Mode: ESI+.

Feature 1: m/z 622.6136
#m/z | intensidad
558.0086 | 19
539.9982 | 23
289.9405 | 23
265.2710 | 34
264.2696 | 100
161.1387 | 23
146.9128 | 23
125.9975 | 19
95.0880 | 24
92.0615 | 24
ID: [M+H]+ of Cer 18:1;O2/22:0, C40H79NO3 (rule-based lipid annotation). RT 9.0 min.
Assigned peaks: 264.2696 = C18H34N+

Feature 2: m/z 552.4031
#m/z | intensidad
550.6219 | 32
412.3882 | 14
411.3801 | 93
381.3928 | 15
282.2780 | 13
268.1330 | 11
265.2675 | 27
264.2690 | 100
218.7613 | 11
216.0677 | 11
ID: Level 3: LPE 23:0 | C28H58NO7P | [M+H]+. RT 9.3 min.
Assigned peaks: 411.3801 = C26H51O3+ | 282.2780 = C18H36NO+ | 264.2690 = C18H34N+

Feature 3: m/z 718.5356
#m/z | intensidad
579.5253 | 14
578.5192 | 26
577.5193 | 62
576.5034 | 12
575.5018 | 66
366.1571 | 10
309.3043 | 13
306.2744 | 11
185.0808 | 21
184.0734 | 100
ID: The ion is C39H77NO8P+. RT 8.4 min.
Assigned peaks: 577.5193 = C37H69O4+ | 575.5018 = C37H67O4+ | 185.0808 = C9H13O4+ | 184.0734 = C5H15NO4P+

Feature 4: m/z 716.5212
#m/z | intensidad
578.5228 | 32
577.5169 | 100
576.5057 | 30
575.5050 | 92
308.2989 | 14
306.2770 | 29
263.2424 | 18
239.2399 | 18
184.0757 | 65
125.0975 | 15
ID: The ion is C39H75NO8P+. RT 8.2 min.
Assigned peaks: 577.5169 = C37H69O4+ | 575.5050 = C37H67O4+ | 306.2770 = C20H36NO+ | 184.0757 = C12H10NO+

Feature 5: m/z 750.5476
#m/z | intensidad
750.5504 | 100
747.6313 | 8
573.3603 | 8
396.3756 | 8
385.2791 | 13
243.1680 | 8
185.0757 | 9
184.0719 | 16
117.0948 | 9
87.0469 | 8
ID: Precursor ion composition C43H77NO7P+; no structure assigned. RT 10.5 min.
Assigned peaks: 750.5504 = C43H77NO7P+ precursor | 184.0719 = C5H15NO4P+

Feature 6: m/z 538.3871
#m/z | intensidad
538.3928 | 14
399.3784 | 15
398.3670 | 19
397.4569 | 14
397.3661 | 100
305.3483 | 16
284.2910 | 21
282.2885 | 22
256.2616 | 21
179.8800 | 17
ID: lysophosphatidylethanolamine; LPE 22:0; C27H56NO7P; [M+H]+. The spectrum gives chain length, not branching or attachment site. RT 8.7 min.
Assigned peaks: 538.3928 = C27H57NO7P+ precursor | 397.3661 = C25H49O3+ | 256.2616 = C16H34NO+

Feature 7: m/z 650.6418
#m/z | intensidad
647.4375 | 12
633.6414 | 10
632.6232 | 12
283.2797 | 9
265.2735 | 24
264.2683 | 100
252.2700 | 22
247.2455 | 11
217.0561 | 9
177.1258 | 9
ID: [M+H]+ of Cer 18:1;O2/24:0, C42H83NO3 (rule-based lipid annotation). RT 9.9 min.
Assigned peaks: 264.2683 = C18H34N+ | 252.2700 = C17H34N+

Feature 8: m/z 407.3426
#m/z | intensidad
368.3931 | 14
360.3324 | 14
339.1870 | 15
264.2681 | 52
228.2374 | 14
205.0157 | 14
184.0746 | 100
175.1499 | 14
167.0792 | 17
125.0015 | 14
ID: No confident match or formula. RT 9.3 min.

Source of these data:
Organism listed for the study: Homo sapiens
Instrument: maXis
Preparation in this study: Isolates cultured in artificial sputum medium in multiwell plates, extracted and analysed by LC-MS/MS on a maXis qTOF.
Medium: artificial sputum medium
Material: culture
Dataset: CF Strains ASM Media
